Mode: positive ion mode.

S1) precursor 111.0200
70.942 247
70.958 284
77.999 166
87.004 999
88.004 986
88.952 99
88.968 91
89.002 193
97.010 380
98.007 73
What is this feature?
No annotation. RT = 5.4 min

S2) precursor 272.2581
57.070 23
86.060 103 C4H8NO+
100.076 174 C5H10NO+
118.086 40
230.892 50
248.902 35
254.248 999 C16H32NO+ loss of H2O
255.250 111
272.258 442 C16H34NO2+ (precursor)
What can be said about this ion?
Ion C16H34NO2+, likely [M+H]+ of C16H33NO2; structure open. Confidence 0.81. RT = 5.1 min.
Structure candidates for C16H33NO2 [M+H]+, most likely first: CCCCCCCCCCCCN1CCOC(O)C1 (in silico) (0.11) | none of these (0.89)

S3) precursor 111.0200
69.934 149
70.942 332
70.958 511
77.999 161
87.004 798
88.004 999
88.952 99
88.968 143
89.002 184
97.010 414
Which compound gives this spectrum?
Unassigned. RT = 4.9 min

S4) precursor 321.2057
57.034 87 C3H5O+
81.070 193 C6H9+
93.070 152 C7H9+
95.085 96 C7H11+
109.065 176 C7H9O+
133.101 82 C10H13+
161.096 87 C11H13O+
261.185 86 C17H25O2+ loss of C2H4O2
289.179 999 C18H25O3+ loss of CH4O
321.206 297 C19H29O4+ (precursor)
Identity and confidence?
Composition C19H29O4+; not identified further. Confidence 1.00. RT = 5.8 min.
Structure candidates for C19H28O4 [M+H]+, most likely first: CCC(=O)C=CC1=C(CCCCCCCC(=O)OC)C(=O)CC1 (0.11) | CCC1=C(C=CC(=O)CCCCCCCC(=O)OC)CCC1=O (0.08) | none of these (0.81)

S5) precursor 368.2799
60.055 56
95.086 82 C7H11+
107.094 59
197.171 73
259.204 103
276.233 130
308.258 999 C19H34NO2+ loss of C2H4O2
309.262 99
350.268 85 C21H36NO3+ loss of H2O
368.279 431 C21H38NO4+ (precursor)
Best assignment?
Composition C21H38NO4+; not identified further. Confidence 0.99. RT = 4.8 min

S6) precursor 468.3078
60.081 23
86.096 214 C5H12N+
93.006 23
104.107 899 C5H14NO+
125.000 48 C2H6O4P+
184.073 999 C5H15NO4P+
285.239 23
350.719 24
450.298 37
468.306 87 C22H47NO7P+ (precursor)
Annotation?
Lipid: LPC 14:0 (C22H46NO7P, [M+H]+). RT = 5.6 min

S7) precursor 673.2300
70.065 44 C4H8N+
121.028 44 C7H5O2+
126.055 49 C6H8NO2+
138.055 999 C7H8NO2+
167.034 51 C8H7O4+
168.066 351 C8H10NO3+
186.076 70 C8H12NO4+
197.044 44 C9H9O5+
204.087 298 C8H14NO5+
290.086 252
Annotation?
Composition C25H41N2O19+; not identified further. Confidence 1.00. RT = 5.0 min.
Structure candidates for C25H42N2O20 [M+H-H2O]+, most likely first: beta-Neup5Gc-(2->6)-Galp-(1->4)-GlcpNAc, CC(=O)NC1C(O)OC(CO)C(OC2OC(COC3(C(=O)O)CC(O)C(NC(=O)CO)C(C(O)C(O)CO)O3)C(O)C(O)C2O)C1O (0.09) | alpha-Neup5Gc-(2->3)-Galp-(1->4)-GlcNAcp, CC(=O)NC1C(O)OC(CO)C(OC2OC(CO)C(O)C(OC3(C(=O)O)CC(O)C(NC(=O)CO)C(C(O)C(O)CO)O3)C2O)C1O (0.04) | none of these (0.87)

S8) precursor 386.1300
105.070 169 C8H9+
106.065 49 C7H8N+
156.011 51 C6H6NO2S+
181.862 44
229.109 591 C12H13N4O+
230.116 243 C12H14N4O+•
231.123 334 C12H15N4O+
386.128 999 C18H20N5O3S+ (precursor)
Which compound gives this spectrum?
Ion C18H20N5O3S+, likely [M+H]+ of C18H19N5O3S; structure open. Confidence 0.95. RT = 5.1 min

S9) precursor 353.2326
55.055 291 C4H7+
71.086 243 C5H11+
83.049 352 C5H7O+
93.070 223 C7H9+
101.060 886 C5H9O2+
111.044 999 C6H7O2+
129.055 484 C6H9O3+
181.085 221 C10H13O3+
189.164 251 C14H21+
317.211 252 C20H29O3+ loss of 2 H2O
What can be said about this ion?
Composition C20H33O5+; not identified further. Confidence 1.00. RT = 3.9 min

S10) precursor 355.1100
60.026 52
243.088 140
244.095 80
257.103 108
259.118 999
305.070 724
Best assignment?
Not annotated. RT = 4.1 min

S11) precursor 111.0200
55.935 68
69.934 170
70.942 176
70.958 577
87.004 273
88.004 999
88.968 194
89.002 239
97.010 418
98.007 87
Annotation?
No annotation. RT = 4.4 min

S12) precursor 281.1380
57.034 127 C3H5O+
61.029 144 C2H5O2+
69.034 371 C4H5O+
83.049 91 C5H7O+
85.029 164 C4H5O2+
107.086 505 C8H11+
119.085 68 C9H11+
129.055 77 C6H9O3+
135.080 999 C9H11O+
229.906 68
Best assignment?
Composition C15H21O5+; not identified further. Confidence 1.00. RT = 5.6 min.
Structure candidates for C15H22O6 [M+H-H2O]+, most likely first: Cc1ccc(C2OC(CO)C(O)C(C(O)CO)O2)cc1C (0.27) | Cc1ccc(C2OCC(O)C(C(O)C(O)CO)O2)cc1C (0.09) | Cc1ccc(C2OCC(O)C(C(O)C(O)CO)O2)c(C)c1 (0.07) | none of these (0.57)

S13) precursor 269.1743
57.034 256 C3H5O+
67.055 629 C5H7+
79.054 276 C6H7+
81.070 999 C6H9+
83.086 276 C6H11+
93.070 733 C7H9+
107.086 320 C8H11+
149.132 385 C11H17+
159.117 356 C12H15+
269.174 549 C15H25O4+ (precursor)
Best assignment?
Composition C15H25O4+; not identified further. Confidence 1.00. RT = 5.2 min

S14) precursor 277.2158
67.055 220 C5H7+
79.054 237 C6H7+
81.070 219 C6H9+
93.070 482 C7H9+
95.086 194 C7H11+
107.086 299 C8H11+
121.101 278 C9H13+
135.117 341 C10H15+
149.133 223 C11H17+
277.216 999 C18H29O2+ (precursor)
What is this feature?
Composition C18H29O2+; not identified further. Confidence 1.00. RT = 5.6 min

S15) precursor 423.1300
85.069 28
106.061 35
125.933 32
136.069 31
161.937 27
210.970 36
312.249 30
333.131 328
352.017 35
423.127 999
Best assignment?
No confident match or formula. RT = 4.7 min

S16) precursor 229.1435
57.034 67 C3H5O+
67.055 483 C5H7+
79.943 34
83.086 143 C6H11+
91.054 43 C7H7+
109.101 999 C8H13+
111.081 38
137.095 42 C9H13O+ loss of C3H8O3
173.117 183 C9H17O3+ loss of C3H4O
229.144 310 C12H21O4+ (precursor)
Best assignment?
Ion C12H21O4+, likely [M+H]+ of C12H20O4; structure open. Confidence 0.97. RT = 4.2 min

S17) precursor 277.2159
67.055 187 C5H7+
79.055 230 C6H7+
81.070 246 C6H9+
93.070 404 C7H9+
95.086 173 C7H11+
107.086 351 C8H11+
121.102 217 C9H13+
135.117 228 C10H15+
147.117 157 C11H15+
277.216 999 C18H29O2+ (precursor)
Annotation?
Composition C18H29O2+; not identified further. Confidence 1.00. RT = 4.4 min

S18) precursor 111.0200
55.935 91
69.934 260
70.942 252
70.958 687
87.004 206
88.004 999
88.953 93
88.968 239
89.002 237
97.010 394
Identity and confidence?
Not annotated. RT = 3.9 min

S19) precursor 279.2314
57.070 254 C4H9+
67.055 471 C5H7+
81.070 833 C6H9+
85.101 334 C6H13+
95.086 869 C7H11+
109.101 399 C8H13+
113.096 297 C7H13O+
123.117 265 C9H15+
192.911 270
279.231 999 C18H31O2+ (precursor)
What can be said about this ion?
Composition C18H31O2+; not identified further. Class: Fatty Acyls. Confidence 1.00. RT = 5.1 min

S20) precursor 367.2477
67.055 180 C5H7+
71.086 383 C5H11+
81.070 137 C6H9+
93.070 133 C7H9+
97.101 215 C7H13+
99.080 322 C6H11O+
125.096 202 C8H13O+
275.201 161 C18H27O2+ loss of C3H8O3
293.211 999 C18H29O3+ loss of C3H6O2
367.248 317 C21H35O5+ (precursor)
Best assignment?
Composition C21H35O5+; not identified further. Confidence 0.96. RT = 5.4 min

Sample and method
Species: Mus musculus
MS platform: Q Exactive
Study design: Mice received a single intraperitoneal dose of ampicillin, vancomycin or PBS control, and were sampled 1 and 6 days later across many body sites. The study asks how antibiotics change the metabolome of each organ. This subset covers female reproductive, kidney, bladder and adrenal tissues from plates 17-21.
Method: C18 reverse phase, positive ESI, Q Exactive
Sex: female
Material: adrenal gland
Extract: methanol-water (1:1)
Title: ABX 3D Mouse Plates 17-21
Tags: Antibiotics, mouse models
